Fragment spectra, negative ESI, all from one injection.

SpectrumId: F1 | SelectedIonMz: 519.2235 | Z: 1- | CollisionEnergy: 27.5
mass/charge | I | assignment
519.2237 | 35 | precursor
163.0402 | 13 | C9H7O3-
146.0331 | 4 | 
145.0296 | 100 | C9H5O2-
135.0453 | 3 | 
119.0503 | 10 | C8H7O-
117.0347 | 32 | C8H5O-
59.0138 | 6 | C2H3O2-
Call: C27H35O10-; most likely C27H36O10 as [M-H]-. No structure assigned. Confidence 0.99.

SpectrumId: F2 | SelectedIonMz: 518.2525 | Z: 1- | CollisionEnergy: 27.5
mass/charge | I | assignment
518.2523 | 3 | precursor
431.2203 | 22 | C21H36O7P- (loss of C3H5NO2)
171.0065 | 4 | 
152.9959 | 100 | C3H6O5P-
96.9697 | 5 | H2O4P-
78.9590 | 45 | O3P-
Call: [M-H]- of LPS 18:3, C24H42NO9P. Confidence 0.94.

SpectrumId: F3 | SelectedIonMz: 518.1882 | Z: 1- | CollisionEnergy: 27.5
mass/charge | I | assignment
163.0402 | 12 | C9H7O3-
161.0244 | 9 | C9H5O3-
145.0295 | 100 | C9H5O2-
119.0502 | 11 | C8H7O-
117.0347 | 33 | C8H5O-
101.0244 | 10 | C4H5O3-
73.0295 | 12 | C3H5O2-
71.0138 | 10 | C3H3O2-
61.9883 | 58 | 
59.0138 | 25 | C2H3O2-
Call: The ion is best explained as C22H32NO13-.

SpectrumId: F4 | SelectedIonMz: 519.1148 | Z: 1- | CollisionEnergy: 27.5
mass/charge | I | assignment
357.0615 | 100 | C18H13O8-
269.0819 | 11 | C16H13O4-
255.0664 | 19 | C15H11O4-
203.0350 | 28 | C11H7O4-
175.0400 | 14 | C10H7O3-
161.0245 | 24 | C9H5O3-
159.0451 | 17 | C10H7O2-
147.0452 | 13 | C9H7O2-
133.0294 | 11 | C8H5O2-
109.0296 | 49 | C6H5O2-
Call: C24H23O13-; most likely C24H24O13 as [M-H]-. No structure assigned. Confidence 0.99.

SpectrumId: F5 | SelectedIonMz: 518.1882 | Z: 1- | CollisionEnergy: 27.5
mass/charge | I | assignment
163.0402 | 12 | C9H7O3-
161.0244 | 9 | C9H5O3-
145.0295 | 100 | C9H5O2-
119.0502 | 11 | C8H7O-
117.0347 | 33 | C8H5O-
101.0244 | 10 | C4H5O3-
73.0295 | 12 | C3H5O2-
71.0138 | 10 | C3H3O2-
61.9883 | 58 | 
59.0138 | 25 | C2H3O2-
Call: Level 4: C22H32NO13-.

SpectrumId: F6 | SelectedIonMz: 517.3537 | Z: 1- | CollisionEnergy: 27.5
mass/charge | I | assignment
486.3313 | 13 | 
485.3273 | 100 | C30H45O5- (loss of CH4O)
391.3014 | 4 | 
373.2899 | 7 | C28H37-
59.0138 | 6 | C2H3O2-
Call: C31H49O6-; most likely C31H50O6 as [M-H]-. No structure assigned. Confidence 0.98.
Possible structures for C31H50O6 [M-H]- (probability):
  COC(=O)C12CCC(C)C(C)C1C1=CCC3C4(C)CC(O)C(O)C(C)(CO)C4C(O)CC3(C)C1(C)CC2: 0.24
  COC(=O)C12CCC(C)C(C)(O)C1C1=CCC3C4(C)CC(O)C(O)C(C)(CO)C4CCC3(C)C1(C)CC2: 0.06
  COC1C=C2C3CC(C)(C)CCC3(C(=O)O)CCC2(C)C2(C)CCC3C(C)(CO)C(O)C(O)CC3(C)C12: 0.03
  something else: 0.67

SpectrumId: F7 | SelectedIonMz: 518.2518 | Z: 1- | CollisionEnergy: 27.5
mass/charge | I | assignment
518.2515 | 3 | precursor
432.2241 | 4 | 
431.2200 | 36 | 
161.0242 | 4 | C9H5O3-
152.9958 | 100 | C3H6O5P-
96.9697 | 6 | H2O4P-
78.9591 | 64 | O3P-
59.0138 | 20 | C2H3O2-
Call: [M-H]- of LPS 18:3, C24H42NO9P. Confidence 0.91.

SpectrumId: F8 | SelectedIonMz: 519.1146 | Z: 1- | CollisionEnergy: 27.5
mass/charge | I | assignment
358.0650 | 9 | 
357.0615 | 100 | C18H13O8-
313.0715 | 21 | C17H13O6-
269.0818 | 49 | C16H13O4-
203.0350 | 23 | C11H7O4-
159.0452 | 37 | C10H7O2-
147.0452 | 7 | C9H7O2-
135.0454 | 9 | C8H7O2-
133.0297 | 11 | C8H5O2-
109.0296 | 97 | C6H5O2-
Call: C24H23O13-; most likely C24H24O13 as [M-H]-. No structure assigned. Confidence 1.00.

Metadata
Study organism: Perilla frutescens
MS platform: Q Exactive
Project: Reference metabolome of Perilla frutescens, several tissues, redundant spectra removed
